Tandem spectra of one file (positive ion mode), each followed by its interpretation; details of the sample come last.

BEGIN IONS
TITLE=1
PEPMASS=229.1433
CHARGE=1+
109.1012 100 C8H13+
67.0546 62 C5H7+
229.1434 37 precursor
173.1173 27 C9H17O3+
57.0340 14 C3H5O+
155.1067 11 C9H15O2+
110.1045 10
119.0855 9 C9H11+
81.0700 8 C6H9+
95.0855 7 C7H11+
137.0961 6 C9H13O+
83.0856 6 C6H11+
111.0804 4 C7H11O+
59.0496 4 C3H7O+
91.0542 4 C7H7+
71.0494 4
93.0699 3
68.0579 3
55.0547 3
85.0649 3
103.0390 3
174.1207 3
END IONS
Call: Likely formula C12H20O4 ([M+H]+, ion C12H21O4+). RT = 166 s

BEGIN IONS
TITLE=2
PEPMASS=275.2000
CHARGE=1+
275.2002 100 precursor
133.1012 54
105.0699 43 C8H9+
119.0856 40 C9H11+
147.1168 29 C11H15+
91.0542 25 C7H7+
81.0700 21 C6H9+
107.0855 19 C8H11+
145.1012 19 C11H13+
93.0699 18 C7H9+
95.0855 16 C7H11+
131.0856 15 C10H11+
69.0702 15 C5H9+
159.1169 14 C12H15+
79.0544 13 C6H7+
67.0546 13 C5H7+
257.1902 12 C18H25O+
121.1012 12
83.0857 10 C6H11+
109.1012 10 C8H13+
149.0962 10
55.0547 10 C4H7+
161.1325 9 C12H17+
163.1118 9 C11H15O+
173.1324 8 C13H17+
97.0648 7 C6H9O+
117.0698 7 C9H9+
99.0441 7 C5H7O2+
189.1276 7 C13H17O+
109.0648 7 C7H9O+
135.0804 6
239.1823 6
125.0962 6
135.1168 6 C10H15+
171.1163 6 C13H15+
97.1011 6 C7H13+
END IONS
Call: Composition C18H27O2+; not identified further. Likely class: Fatty Acyls. RT = 166 s

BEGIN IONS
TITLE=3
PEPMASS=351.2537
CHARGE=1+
81.0700 100 C6H9+
93.0699 97 C7H9+
95.0855 96 C7H11+
107.0856 94 C8H11+
111.0805 88 C7H11O+
351.2541 87 precursor
277.2160 85 C18H29O2+
119.0856 72 C9H11+
67.0546 67 C5H7+
133.1012 66
105.0699 65 C8H9+
147.1168 65 C11H15+
99.0804 63 C6H11O+
161.1325 62 C12H17+
293.1742 60
71.0858 57 C5H11+
121.1012 57
109.1012 53 C8H13+
209.1171 51
259.2054 50
135.1168 47 C10H15+
183.1017 45
125.0961 44
151.1119 43 C10H15O+
79.0544 41 C6H7+
149.0962 41
69.0702 41 C5H9+
99.0440 40
163.1117 38 C11H15O+
123.0803 38
149.1328 36 C11H17+
91.0543 35 C7H7+
165.1275 35 C11H17O+
167.1069 34
175.1481 34
83.0857 34 C6H11+
END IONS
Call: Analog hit: FA 18:3;O | [M+H]+ | delta +56.0262 | +C3H4O. That gives C21H34O4 ([M+H]+). The link is tentative. RT = 167 s

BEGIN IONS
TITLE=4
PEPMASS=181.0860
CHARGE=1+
135.0805 100
163.0755 50 C10H11O2+
99.0441 45 C5H7O2+
181.0860 37 precursor
121.0648 24 C8H9O+
107.0856 17 C8H11+
93.0699 12
136.0839 11
107.0491 9
121.1012 8
95.0492 7
164.0790 6
79.0544 6
117.0699 6
71.0494 5 C4H7O+
91.0542 3
163.1116 3
135.1162 3
55.0183 3
109.0648 2
100.0475 2
123.0805 2
139.0754 2
105.0699 2
81.0701 2
END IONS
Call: Level 3: related to the [M+H]+ ion of Phloroglucinol, Oc1cc(O)cc(O)c1, with +C4H6 (+54.0470 Da). That gives C10H12O3 ([M+H]+). The link is tentative. RT = 167 s

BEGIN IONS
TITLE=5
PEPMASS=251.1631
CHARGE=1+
251.1623 100 precursor
93.0699 36 C7H9+
133.1012 29
123.0804 22
99.0441 21
233.1535 19 C15H21O2+
107.0856 17 C8H11+
151.1118 17 C10H15O+
109.0648 17 C7H9O+
81.0700 15 C6H9+
85.0649 15 C5H9O+
95.0855 14 C7H11+
105.0699 13 C8H9+
147.1168 13 C11H15+
175.1117 12 C12H15O+
145.1012 11 C11H13+
135.0804 11
125.0961 11
95.0491 10 C6H7O+
111.0804 9 C7H11O+
119.0855 9 C9H11+
215.1431 9 C15H19O+
109.1012 9 C8H13+
131.0856 8 C10H11+
149.0961 8
67.0546 8 C5H7+
169.1222 8
191.1064 8 C12H15O2+
191.1429 7 C13H19O+
173.1324 7 C13H17+
121.1012 7
121.0648 7 C8H9O+
91.0542 7 C7H7+
159.1170 6 C12H15+
71.0494 6 C4H7O+
97.0648 6 C6H9O+
END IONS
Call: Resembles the [M+H-2H2O]+ spectrum of Dihydroartemisinin (CC1CCC2C(C)C(O)OC3OC4(C)CCC1C32OO4, m/z 249.1485); the precursor differs by +H2. That gives C15H23O3+. The scaffold is a hypothesis. RT = 168 s

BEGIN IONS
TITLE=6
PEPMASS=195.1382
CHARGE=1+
81.0700 100 C6H9+
93.0699 71 C7H9+
67.0546 57 C5H7+
135.1168 55 C10H15+
107.0855 45 C8H11+
133.1012 44
195.1378 38 precursor
95.0855 37 C7H11+
136.1202 34
149.1325 33 C11H17+
159.1169 30 C12H15+
79.0544 30 C6H7+
91.0542 29 C7H7+
177.1274 22 C12H17O+
131.0856 21 C10H11+
69.0702 18 C5H9+
97.0649 17 C6H9O+
121.1012 17
117.0699 17 C9H9+
83.0856 17 C6H11+
95.0492 16 C6H7O+
176.1516 15
134.1045 14
135.0806 14
83.0492 12 C5H7O+
119.0856 12 C9H11+
81.0337 12 C5H5O+
137.0961 12 C9H13O+
105.0699 12 C8H9+
109.0648 12 C7H9O+
149.0962 12
55.0547 11 C4H7+
71.0494 11 C4H7O+
121.0647 10 C8H9O+
125.0597 10 C7H9O2+
111.0805 10 C7H11O+
END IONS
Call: Composition C12H19O2+; not identified further. RT = 168 s

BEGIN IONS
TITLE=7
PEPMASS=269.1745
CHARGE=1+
81.0701 100 C6H9+
93.0699 93 C7H9+
107.0856 76 C8H11+
269.1747 72 precursor
95.0856 70 C7H11+
67.0546 64 C5H7+
149.1326 52 C11H17+
121.1012 51
123.0805 49
99.0441 47 C5H7O2+
85.0649 46 C5H9O+
233.1537 43 C15H21O2+
251.1642 43 C15H23O3+
159.1170 42 C12H15+
97.0648 42 C6H9O+
131.0856 40 C10H11+
99.0804 38 C6H11O+
133.1012 37
109.0649 36 C7H9O+
111.0805 36 C7H11O+
79.0544 36 C6H7+
109.1013 35 C8H13+
149.0963 35
135.1169 35 C10H15+
83.0857 33 C6H11+
69.0702 31 C5H9+
165.1277 31 C11H17O+
105.0700 30 C8H9+
125.0962 30
71.0495 28 C4H7O+
135.0805 26
119.0855 26 C9H11+
177.1277 26 C12H17O+
145.1013 25 C11H13+
95.0492 24 C6H7O+
151.1119 24 C10H15O+
END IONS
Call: Composition C15H25O4+; not identified further. RT = 169 s

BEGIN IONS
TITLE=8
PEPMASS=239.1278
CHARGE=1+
105.0335 100 C7H5O+
163.0754 84 C10H11O2+
164.0788 10
106.0368 8
59.0496 3
END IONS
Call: Likely formula C13H18O4 ([M+H]+, ion C13H19O4+). Likely class: Benzene and substituted derivatives. RT = 170 s

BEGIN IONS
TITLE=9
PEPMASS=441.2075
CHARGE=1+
441.2090 100 precursor
59.0496 67 C3H7O+
117.0910 27 C6H13O2+
175.1328 9 C9H19O3+
125.0961 6
99.0441 6 C5H7O2+
57.0340 5 C3H5O+
197.0787 5 C8H14NaO4+
211.0941 4 C9H16NaO4+
123.0803 4
267.1203 4 C12H20NaO5+
109.0648 4 C7H9O+
95.0855 4 C7H11+
107.0855 4 C8H11+
165.0910 4 C10H13O2+
95.0491 3 C6H7O+
253.1043 3 C11H18NaO5+
183.1020 3 C10H15O3+
111.0804 3 C7H11O+
93.0700 3 C7H9+
149.0961 3
127.0754 3 C7H11O2+
97.0648 3 C6H9O+
135.0804 3
233.1744 3 C12H25O4+
81.0700 3 C6H9+
153.0912 3 C9H13O2+
133.1011 3
137.0962 2
99.0804 2
71.0494 2
109.1012 2
167.1070 2
83.0493 2
151.0755 2
425.3114 2
END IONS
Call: Likely formula C20H34O9 ([M+Na]+, ion C20H34NaO9+). RT = 172 s

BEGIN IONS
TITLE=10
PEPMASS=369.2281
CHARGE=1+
101.0597 100 C5H9O2+
125.0961 93
369.2269 92 precursor
189.1122 64 C9H17O4+
97.1012 56 C7H13+
107.0855 40 C8H11+
153.0911 36 C9H13O2+
209.1172 33 C12H17O3+
81.0700 28 C6H9+
99.0441 28 C5H7O2+
93.0699 26 C7H9+
123.0804 25
95.0856 25 C7H11+
135.0805 23
83.0856 23 C6H11+
55.0547 23 C4H7+
67.0546 22 C5H7+
111.0805 20 C7H11O+
109.1012 18 C8H13+
79.0544 18 C6H7+
121.1011 18
83.0492 17 C5H7O+
109.0648 17 C7H9O+
97.0649 16 C6H9O+
125.0598 16 C7H9O2+
171.1016 16 C9H15O3+
163.1118 15 C11H15O+
127.0754 15 C7H11O2+
95.0492 15 C6H7O+
149.0963 15
143.1067 15 C8H15O2+
353.1968 14 C19H29O6+
119.0855 14 C9H11+
137.0961 14 C9H13O+
181.1222 13 C11H17O2+
69.0702 13 C5H9+
END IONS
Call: Composition C20H33O6+; not identified further. RT = 173 s

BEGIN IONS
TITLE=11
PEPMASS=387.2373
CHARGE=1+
125.0961 100
97.1012 89 C7H13+
189.1122 54 C9H17O4+
55.0547 35 C4H7+
107.0855 32 C8H11+
83.0857 31 C6H11+
387.2379 27 precursor
79.0544 22 C6H7+
81.0700 16 C6H9+
351.2172 15 C20H31O5+
171.1017 13 C9H15O3+
67.0546 13 C5H7+
227.1280 13 C12H19O4+
183.1016 12 C10H15O3+
143.1067 11 C8H15O2+
153.0911 10 C9H13O2+
69.0702 10 C5H9+
99.0440 9 C5H7O2+
333.2056 8 C20H29O4+
135.0804 8
126.0995 8
123.0805 8
93.0699 7 C7H9+
69.0338 7 C4H5O+
199.1328 6 C11H19O3+
98.1046 6
95.0855 6 C7H11+
83.0493 6 C5H7O+
369.2273 6 C20H33O6+
109.1013 5 C8H13+
190.1156 5
245.1379 5 C12H21O5+
111.0806 5 C7H11O+
352.2203 5
165.0913 5 C10H13O2+
119.0856 4 C9H11+
END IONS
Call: Composition C20H35O7+; not identified further. RT = 174 s

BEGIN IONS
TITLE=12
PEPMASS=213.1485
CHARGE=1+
81.0700 100 C6H9+
93.0699 66 C7H9+
67.0546 63 C5H7+
149.1326 48 C11H17+
107.0855 36 C8H11+
95.0855 28 C7H11+
83.0856 27 C6H11+
79.0544 26 C6H7+
135.1168 25 C10H15+
159.1169 25 C12H15+
133.1012 25
69.0702 21 C5H9+
121.1012 21
91.0542 19 C7H7+
97.0648 16 C6H9O+
117.0699 14 C9H9+
131.0856 13 C10H11+
195.1380 11 C12H19O2+
111.0804 11 C7H11O+
177.1274 10 C12H17O+
55.0547 9 C4H7+
123.1168 8 C9H15+
83.0492 7 C5H7O+
82.0733 7
150.1359 7
71.0494 7 C4H7O+
105.0699 6 C8H9+
85.0649 6 C5H9O+
57.0340 6 C3H5O+
94.0732 5
109.1012 5 C8H13+
160.1202 4
99.0805 4
95.0491 4
109.0648 4
68.0579 3
END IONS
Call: Composition C12H21O3+; not identified further. RT = 175 s

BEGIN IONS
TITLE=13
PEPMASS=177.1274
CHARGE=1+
177.1275 100 precursor
159.1169 46 C12H15+
93.0699 33 C7H9+
133.1012 29
81.0700 21 C6H9+
131.0856 18 C10H11+
149.1326 18 C11H17+
117.0699 15 C9H9+
91.0542 15 C7H7+
79.0544 13 C6H7+
67.0546 12 C5H7+
107.0855 11 C8H11+
135.1168 9 C10H15+
105.0699 8 C8H9+
121.1011 7
160.1203 6
95.0491 6 C6H7O+
135.0804 5
97.0648 5 C6H9O+
119.0855 4 C9H11+
95.0855 4 C7H11+
134.1045 3
81.0337 3 C5H5O+
109.0648 3 C7H9O+
69.0702 3 C5H9+
83.0493 3 C5H7O+
149.0964 3
150.1359 2
94.0732 2
132.0890 2
83.0856 2 C6H11+
121.0650 2
111.0803 2
55.0183 2
150.0549 2
82.0733 2
END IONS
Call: Composition C12H17O+; not identified further. RT = 175 s

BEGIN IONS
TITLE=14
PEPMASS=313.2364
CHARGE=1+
277.2157 100 C18H29O2+
81.0700 91 C6H9+
93.0699 66 C7H9+
67.0546 66 C5H7+
95.0855 61 C7H11+
149.1326 52 C11H17+
111.0805 52 C7H11O+
107.0856 50 C8H11+
83.0857 50 C6H11+
147.1168 49 C11H15+
109.1012 44 C8H13+
71.0858 44 C5H11+
99.0805 44 C6H11O+
295.2258 42 C18H31O3+
133.1012 41
135.1168 41 C10H15+
121.1012 40
69.0702 36 C5H9+
165.1275 35 C11H17O+
125.0961 33
97.0648 32 C6H9O+
79.0544 32 C6H7+
151.1118 31 C10H15O+
195.1381 30 C12H19O2+
139.1118 29 C9H15O+
119.0856 28 C9H11+
91.0542 27 C7H7+
55.0547 27 C4H7+
105.0699 26 C8H9+
97.1012 25 C7H13+
161.1326 24 C12H17+
159.1169 21 C12H15+
278.2191 21
259.2053 21 C18H27O+
179.1431 20 C12H19O+
173.1173 20
END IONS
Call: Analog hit: FA 18:2;O3 | [M+H-H2O]+ | delta +2.0157 | +H2. Ion formula C18H33O4+. Probably two more hydrogens (a reduced form); the site is not known. The formula is firmer than the structure. RT = 175 s

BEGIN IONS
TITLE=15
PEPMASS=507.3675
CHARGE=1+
277.2159 100 C18H29O2+
81.0701 94 C6H9+
227.1278 73 C12H19O4+
125.0962 66
107.0855 66 C8H11+
93.0699 66 C7H9+
95.0856 64 C7H11+
295.2263 58 C18H31O3+
67.0546 55 C5H7+
121.1012 53
139.1118 52 C9H15O+
97.1012 51 C7H13+
69.0702 50 C5H9+
109.1012 47 C8H13+
83.0857 44 C6H11+
119.0856 42 C9H11+
133.1012 42
147.1169 42 C11H15+
189.1124 42 C9H17O4+
105.0699 40 C8H9+
245.1381 40 C12H21O5+
151.1118 39 C10H15O+
79.0544 38 C6H7+
99.0805 35 C6H11O+
163.1118 35 C11H15O+
95.0491 34 C6H7O+
71.0858 33 C5H11+
135.1167 33 C10H15+
145.1013 31 C11H13+
123.0804 29
55.0547 29 C4H7+
97.0649 29 C6H9O+
131.0857 28 C10H11+
99.0441 26 C5H7O2+
91.0542 25 C7H7+
111.0804 25 C7H11O+
END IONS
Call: Composition C30H51O6+; not identified further. RT = 176 s

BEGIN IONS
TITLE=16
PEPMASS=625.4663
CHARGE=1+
277.2159 100 C18H29O2+
81.0701 90 C6H9+
125.0962 83
95.0856 80 C7H11+
173.1173 68 C9H17O3+
93.0699 68 C7H9+
107.0856 60 C8H11+
109.1013 59 C8H13+
97.1012 57 C7H13+
295.2268 55 C18H31O3+
121.1012 51
67.0547 51 C5H7+
227.1270 48 C12H19O4+
123.0807 47
195.1382 46 C12H19O2+
189.1119 44 C9H17O4+
155.1064 42 C9H15O2+
109.0649 41 C7H9O+
99.0441 41 C5H7O2+
97.0647 41 C6H9O+
133.1011 40
119.0855 39 C9H11+
83.0857 38 C6H11+
99.0805 38 C6H11O+
105.0698 37 C8H9+
145.1013 36 C11H13+
163.1114 36 C11H15O+
69.0703 36 C5H9+
55.0547 34 C4H7+
151.1116 33 C10H15O+
95.0492 33 C6H7O+
83.0492 33 C5H7O+
111.0806 33 C7H11O+
245.1372 30 C12H21O5+
149.1329 30 C11H17+
71.0859 28 C5H11+
END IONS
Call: Composition C36H65O8+; not identified further. Another ion of the same compound would help confirm this. RT = 177 s

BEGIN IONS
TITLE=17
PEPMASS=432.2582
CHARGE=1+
209.1174 100 C12H17O3+
81.0701 67 C6H9+
397.2224 51 C21H33O7+
191.1067 41 C12H15O2+
167.1068 35 C10H15O2+
125.0961 30
189.1123 25 C9H17O4+
149.0962 23
99.0441 23 C5H7O2+
101.0598 22 C5H9O2+
163.1118 18 C11H15O+
227.1279 17 C12H19O4+
107.0856 17 C8H11+
97.1013 16 C7H13+
163.0755 15 C10H11O2+
398.2255 13
210.1207 13
129.0548 12 C6H9O3+
95.0492 11 C6H7O+
109.1012 11 C8H13+
255.1588 11 C14H23O4+
123.0806 11
121.1013 10
125.0598 10 C7H9O2+
109.0649 9 C7H9O+
111.0805 9 C7H11O+
95.0856 9 C7H11+
93.0699 9 C7H9+
379.2106 9 C21H31O6+
145.1012 8 C11H13+
131.0856 8 C10H11+
175.1115 8 C12H15O+
117.0699 8 C9H9+
135.0805 8
105.0336 8 C7H5O+
153.0910 8 C9H13O2+
END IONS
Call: Likely formula C21H34O8 ([M+NH4]+, ion C21H38NO8+). RT = 177 s

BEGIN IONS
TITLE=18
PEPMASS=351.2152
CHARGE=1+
351.2155 100 precursor
99.0441 33 C5H7O2+
107.0855 21 C8H11+
109.0648 21 C7H9O+
123.0805 21
333.2062 21 C20H29O4+
95.0856 20 C7H11+
93.0699 19 C7H9+
125.0961 19
149.0962 17
183.1018 17 C10H15O3+
81.0700 16 C6H9+
111.0804 16 C7H11O+
135.0804 15
119.0856 15 C9H11+
101.0597 14 C5H9O2+
121.1011 14
223.1327 14 C13H19O3+
153.0911 13 C9H13O2+
85.0649 13 C5H9O+
205.1223 12 C13H17O2+
315.1965 12 C20H27O3+
147.1170 12 C11H15+
189.1277 12 C13H17O+
105.0699 12 C8H9+
133.1012 11
165.0911 11 C10H13O2+
167.1066 11 C10H15O2+
195.1016 11 C11H15O3+
151.0756 11 C9H11O2+
139.0754 10 C8H11O2+
163.1117 10 C11H15O+
145.1011 10 C11H13+
109.1012 10 C8H13+
99.0804 10 C6H11O+
71.0494 10 C4H7O+
END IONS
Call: Likely formula C20H30O5 ([M+H]+, ion C20H31O5+). RT = 180 s

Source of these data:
Sample origin: Homo sapiens
Acquired on: Q Exactive
This injection: method: C18 reverse phase, positive ESI, Q Exactive; time: day 7; extract: ethanol-water (9:1); material: oral cavity swab
